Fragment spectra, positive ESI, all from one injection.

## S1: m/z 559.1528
291.0709  100; 159.0278  64; 137.0451  46 <C4H9O5+>
356.0868  32; 422.1017  32; 329.0418  29
224.0414  24; 292.0758  21; 290.0638  17
559.1528  17 <C20H24N8NaO10+ (precursor)>; 330.0428  12; 193.0091  11
325.0204  8; 160.0300  7; 472.0334  6
488.9515  6; 289.1393  5; 294.1551  5
293.0768  5; 176.0970  5; 291.9980  5
365.1324  5; 159.0611  5; 556.2424  5
372.8806  4; 239.0119  4; 423.1154  4
284.1030  4
Annotation: Ion formula C20H24N8NaO10+; adduct and structure open. Class: Purine nucleosides. Retention 0.7 min.

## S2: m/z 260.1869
260.1860  100 <C13H26NO4+ (precursor)>; 85.0293  17 <C4H5O2+ loss of C9H21NO2>; 201.1127  8 <C10H17O4+ loss of C3H9N>
223.0503  2; 99.0830  2; 202.1032  2
144.1010  2; 231.2316  1; 250.1091  1
187.0555  1; 86.0578  1; 145.0976  1
255.1348  1; 170.1192  1 <C9H16NO2+ loss of C4H10O2>; 223.0921  1
229.0521  1; 140.9890  1; 198.9475  1
199.0778  1; 127.0066  1; 230.7591  1
203.0480  1; 258.2564  1; 171.1229  1
130.0779  1
Annotation: Ion formula C13H26NO4+; adduct and structure open. Class: Fatty Acyls. Retention 4.0 min.

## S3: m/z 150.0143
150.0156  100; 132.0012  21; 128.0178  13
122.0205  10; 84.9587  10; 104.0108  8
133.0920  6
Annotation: Unassigned. Retention 4.1 min.

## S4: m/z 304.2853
304.2859  100 <C17H38NO3+ (precursor)>; 122.0811  22 <C4H12NO3+ loss of C13H26>; 256.2627  3
85.1008  2 <C6H13+>; 123.0853  1; 86.0601  1 <C4H8NO+>
286.2852  1; 167.0547  1; 281.9428  1
121.1006  1; 221.1536  1; 256.9927  1
203.9792  1; 238.9867  1; 283.6867  1
Annotation: Ion formula C17H38NO3+; adduct and structure open. Retention 6.9 min.

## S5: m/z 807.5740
415.2823  100 <C24H40NaO4+>; 608.4216  25; 807.5748  25 <C48H80NaO8+ (precursor)>
416.2869  24; 433.2936  20 <C24H42NaO5+>; 357.2796  19
608.9218  19; 449.2589  10; 609.4276  9
358.2841  6; 434.2966  6; 467.2673  5 <C25H39O8+>
413.2362  4 <C25H33O5+>; 431.2473  4; 413.2712  4
805.5292  4; 417.2862  4
Annotation: Ion formula C48H80NaO8+; adduct and structure open. Class: Steroids and steroid derivatives. Retention 7.5 min.

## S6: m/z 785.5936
357.2794  100 <C24H37O2+>; 358.2830  24; 785.5942  15 <C48H81O8+ (precursor)>
375.2894  12 <C24H39O3+>; 339.2694  6 <C24H35O+>; 376.2921  5
195.1386  4; 767.5842  3; 215.1803  3
243.2106  3; 359.2851  3
Annotation: Ion formula C48H81O8+; adduct and structure open. Class: Steroids and steroid derivatives. Retention 7.5 min.
Structure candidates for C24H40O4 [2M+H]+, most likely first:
  ChenoDeoxyCholic acid, CC(CCC(=O)O)C1CCC2C3C(O)CC4CC(O)CCC4(C)C3CCC12C (0.30)
  Hyodeoxycholic acid, CC(CCC(=O)O)C1CCC2C3CC(O)C4CC(O)CCC4(C)C3CCC12C (0.06)
  something else (0.64)

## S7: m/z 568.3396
184.0741  100 <C5H15NO4P+>; 568.3393  46 <C30H51NO7P+ (precursor)>; 566.3227  12
385.2745  7; 185.0777  6; 125.0005  6 <C2H6O4P+>
86.0971  4 <C5H12N+>; 507.2436  3; 106.0510  3
88.0400  3
Annotation: Ion formula C30H51NO7P+; adduct and structure open. Class: Glycerophospholipids. Retention 7.9 min.

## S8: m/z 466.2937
466.2914  100 <C22H45NO7P+ (precursor)>; 325.2764  83 <C20H37O3+ loss of C2H8NO4P>; 448.2831  30 <C22H43NO6P+ loss of H2O>
184.0756  13; 405.2403  13 <C20H38O6P+ loss of C2H7NO>; 294.2813  11 <C19H36NO+ loss of C3H9O6P>
326.2779  11; 216.0609  8; 142.0242  5
104.1097  5; 252.2384  5; 295.2867  5
300.6740  5; 251.2363  4; 313.2736  4
273.0631  4; 464.3260  4; 254.0105  4
337.6777  4; 411.3596  4; 449.2769  4
115.0546  4 <C9H7+>; 155.0185  4; 136.9322  3
328.1826  3; 391.2677  3; 394.4350  3
437.1976  3
Annotation: The ion is best explained as C22H45NO7P+. Retention 8.0 min.

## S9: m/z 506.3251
184.0745  100 <C5H15NO4P+>; 104.1078  48 <C5H14NO+>; 125.0005  14 <C2H6O4P+>
86.0974  6 <C5H12N+>; 492.3425  5; 327.2898  4
Annotation: lysophosphatidylcholine; LPC 17:2; C25H48NO7P; [M+H]+. Double-bond position and branching are not determined. Retention 8.6 min.

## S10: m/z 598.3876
184.0746  100 <C5H15NO4P+>; 598.3865  82; 104.1090  16
595.3835  14; 596.3808  8; 341.3117  5
185.0782  5; 580.3778  5 <C32H55NO6P+ loss of H2O>; 415.3303  3
107.0859  3
Annotation: Lipid: LPC 24:5 (C32H56NO7P, [M+H]+). The chain is known only by its carbons and double bonds. Retention 8.8 min.

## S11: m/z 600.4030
600.4057  100 <C32H59NO7P+ (precursor)>; 184.0746  68 <C5H15NO4P+>; 104.1070  17 <C5H14NO+>
140.0681  7; 125.0004  6 <C2H6O4P+>; 258.1127  5 <C15H16NO3+>
185.0795  4; 583.3923  4; 582.3889  3
417.3386  2
Annotation: Lipid: LPC 24:4 (C32H58NO7P, [M+H]+). Retention 9.2 min.

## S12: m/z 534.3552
534.3538  100 <C27H53NO7P+ (precursor)>; 393.3402  83 <C25H45O3+ loss of C2H8NO4P>; 516.3490  35 <C27H51NO6P+ loss of H2O>
531.3843  34; 184.0721  31; 362.3379  22
394.3330  16 <C24H44NO3+ loss of C3H9O4P>; 342.3055  14; 517.8510  13
406.8177  13; 517.3552  11; 479.3607  10
104.1075  10 <C5H14NO+>; 135.1189  10; 154.9414  10
399.2751  10; 239.2449  9; 391.3127  9
81.0718  9; 531.3029  9; 532.3375  9
93.0711  8 <C7H9+>; 329.0223  8; 344.0608  8
217.1260  8; 376.7581  8; 433.1710  8
520.5230  8
Annotation: The ion is best explained as C27H53NO7P+. Retention 9.4 min.

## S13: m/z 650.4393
184.0744  100 <C5H15NO4P+>; 650.4407  49 <C33H65NO9P+ (precursor)>; 185.0798  5
125.0008  5 <C2H6O4P+>
Annotation: Ion formula C33H65NO9P+; adduct and structure open. Class: Glycerophospholipids. Retention 9.6 min.

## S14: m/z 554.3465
369.3374  100 <C23H45O3+ loss of C3H8NO6P>; 554.3455  45 <C26H53NO9P+ (precursor)>; 106.0508  25 <C3H8NO3+>
370.3409  23; 536.3380  19 <C26H51NO8P+ loss of H2O>; 449.3021  17
155.0101  14 <C3H8O5P+>; 88.0400  14 <C3H6NO2+>; 173.0226  14 <C3H10O6P+>
184.0738  11 <C5H15NO4P+>; 382.3336  10 <C23H44NO3+ loss of C3H9O6P>; 537.3400  6
450.3100  5; 552.4130  4; 98.9842  4
371.3406  4; 383.3471  3
Annotation: [M+H]+ of LPS 20:0, C26H52NO9P. Retention 9.8 min.

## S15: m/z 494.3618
494.3607  100 <C25H53NO6P+ (precursor)>; 322.3486  65 <C22H44N+ loss of C3H9O6P>; 340.3593  20 <C22H46NO+ loss of C3H7O5P>
184.0746  8; 476.3531  7 <C25H51NO5P+ loss of H2O>; 323.3459  7
104.1087  6; 478.3627  6; 155.0105  5 <C3H8O5P+>
453.3324  5; 341.3643  4; 451.3175  4
140.0710  3; 142.0279  3; 420.3211  3
322.2721  2; 335.2972  2; 477.3634  2
Annotation: Level 3: C25H52NO6P | [M+H]+ | LPE O-20:1 or isomer. Class: ether lysophosphatidylethanolamine. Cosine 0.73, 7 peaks. Retention 10.0 min.

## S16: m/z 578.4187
578.4194  100 <C30H61NO7P+ (precursor)>; 184.0742  46 <C5H15NO4P+>; 395.3519  13 <C25H47O3+ loss of C5H14NO4P>
104.1075  11 <C5H14NO+>; 475.3214  4 <C25H48O6P+ loss of C5H13NO>; 185.0759  3
125.0017  3; 562.3429  3; 560.4061  2
106.0490  2; 88.0400  2 <C3H6NO2+>; 258.1097  2
396.3574  2; 155.0099  2
Annotation: [M+H]+ of LPC 22:1, C30H60NO7P (rule-based lipid annotation). The chain is known only by its carbons and double bonds. Retention 10.1 min.

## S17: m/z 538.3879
538.3889  100 <C27H57NO7P+ (precursor)>; 397.3669  88; 262.2528  23 <C18H32N+>
520.3777  19 <C27H55NO6P+ loss of H2O>; 398.3701  17; 535.2720  15
536.2815  14; 497.2677  14; 279.2285  11
498.2839  10; 411.7640  8; 398.2947  8
155.0122  7; 196.9318  7; 518.4985  7
263.2430  7; 83.0854  7 <C6H11+>; 194.0301  7
320.1378  7; 472.1316  6; 124.0833  6
250.1142  6; 520.2621  6; 283.2617  6
352.0034  6; 121.0906  5; 198.9482  5
304.9715  5
Annotation: Lipid: LPE 22:0 (C27H56NO7P, [M+H]+). The spectrum gives chain length, not branching or attachment site. Retention 10.7 min.

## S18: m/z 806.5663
184.0743  100 <C5H15NO4P+>; 806.5690  42 <C46H81NO8P+ (precursor)>; 623.5035  11
146.9830  11; 747.4911  8; 185.0741  5
748.5099  5; 751.5278  5 <C43H76O8P+ loss of C3H5N>; 804.5419  4
803.5359  4; 624.5054  4; 601.5214  4
125.0009  3; 627.5388  3; 497.2609  3
Annotation: Ion C46H81NO8P+, likely [M+H]+ of C46H80NO8P; structure open. Class: Glycerophospholipids. Retention 10.7 min.

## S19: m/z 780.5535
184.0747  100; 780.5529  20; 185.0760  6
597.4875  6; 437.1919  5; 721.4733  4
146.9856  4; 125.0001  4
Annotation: Ion formula C42H80NNaO8P+; adduct and structure open. Class: Glycerophospholipids. Another ion of the same compound would help confirm this. Retention 10.7 min.

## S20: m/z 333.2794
333.2791  100 <C22H37O2+ (precursor)>; 249.1856  12 <C16H25O2+ loss of C6H12>; 135.1172  11 <C10H15+ loss of C12H22O2>
121.1012  9 <C9H13+>; 149.1331  6 <C11H17+ loss of C11H20O2>; 263.2020  5 <C17H27O2+ loss of C5H10>
315.2725  5; 235.1743  5; 93.0709  4 <C7H9+>
205.1931  4; 81.0708  4 <C6H9+>; 107.0830  4
195.1379  4 <C12H19O2+ loss of C10H18>; 189.1266  4; 133.1042  4
207.1365  3; 251.2014  3 <C16H27O2+ loss of C6H10>; 287.2371  3 <C20H31O+ loss of C2H6O>
189.1653  3 <C14H21+ loss of C8H16O2>; 191.1801  3 <C14H23+ loss of C8H14O2>; 237.1909  3
123.1148  3; 221.1530  3; 95.0866  3 <C7H11+>
151.1121  3 <C10H15O+ loss of C12H22O>; 167.1038  2; 105.0689  2
151.1477  2
Annotation: Ion formula C22H37O2+; adduct and structure open. Retention 10.8 min.

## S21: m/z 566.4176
566.4197  100 <C29H61NO7P+ (precursor)>; 425.4010  65 <C27H53O3+ loss of C2H8NO4P>; 426.4013  21
548.4107  13 <C29H59NO6P+ loss of H2O>; 549.4116  8; 394.4084  7
282.2780  7; 427.3973  4; 310.3103  4
283.2827  4; 104.1078  4; 267.2664  3
505.3748  3; 311.3156  3; 548.3262  3
327.3478  3; 548.3652  3; 564.4236  3
550.4131  3; 381.7321  3; 155.0082  2
204.1511  2; 395.4050  2; 425.3302  2
432.7559  2; 216.0658  2; 364.1972  2
426.3405  2
Annotation: LPE 24:0, C29H60NO7P, [M+H]+; lysophosphatidylethanolamine by its class-specific fragments. Retention 11.5 min.

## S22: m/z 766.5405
184.0759  100 <C12H10NO+>; 625.5209  80 <C41H69O4+ loss of C2H8NO4P>; 766.5436  52 <C43H77NO8P+ (precursor)>
626.5206  35; 341.3058  26 <C21H41O3+>; 185.0783  13
159.1177  12 <C12H15+>; 763.6212  11; 131.0858  8 <C10H11+>
762.5967  8; 764.5718  8; 328.2691  7
625.4503  7; 627.5286  6; 267.2806  5
628.5303  4; 359.2587  4 <C23H35O3+>; 314.2705  4 <C18H36NO3+>
746.5151  4; 579.5483  4; 186.0843  4
764.3754  3; 584.4861  3; 197.0177  3
135.1279  3; 500.3007  3; 577.5289  3
601.5183  3
Annotation: Ion formula C43H77NO8P+; adduct and structure open. Class: Glycerophospholipids. Retention 11.7 min.

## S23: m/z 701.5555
184.0745  100 <C5H15NO4P+>; 701.5618  35 <C39H78N2O6P+ (precursor)>; 337.2746  13 <C21H37O3+>
339.2909  10 <C21H39O3+>; 364.2637  9; 698.4515  7
185.0788  6; 698.9583  5; 124.9993  4 <C4HN2O3+>
559.5111  4
Annotation: [M+H]+ of SM 34:2;O2, C39H77N2O6P. Retention 12.2 min.

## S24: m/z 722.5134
184.0738  100 <C5H15NO4P+>; 722.5135  73 <C41H73NO7P+ (precursor)>; 359.2587  71 <C23H35O3+>
364.2606  38; 581.4908  25; 360.2589  11
279.2695  10 <C19H35O+>; 578.5251  10; 582.5000  10
266.2850  9 <C18H36N+>; 482.2672  8 <C25H41NO6P+>; 131.0851  6
185.0744  6; 577.5137  5; 365.2673  5
95.0867  5 <C7H11+>; 201.1617  4; 81.0711  4
135.1170  4; 117.0696  4; 119.0868  4
438.3128  4; 145.1023  3; 147.1182  3
157.1049  3
Annotation: Ion formula C41H73NO7P+; adduct and structure open. Class: Glycerophospholipids. Retention 13.1 min.

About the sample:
Instrument: maXis
Preparation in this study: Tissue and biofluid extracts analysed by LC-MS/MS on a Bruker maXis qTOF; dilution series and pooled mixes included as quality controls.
Study design: Metabolomics of a mouse model of autism induced by maternal immune stimulation (poly I:C) in pregnant mice, with offspring or dams carrying or not Streptococcus colonization. Many tissues and biofluids (feces, brain, liver, placenta, intestine, serum, urine) were sampled.
Sample metadata: run type: pooled QC
Title: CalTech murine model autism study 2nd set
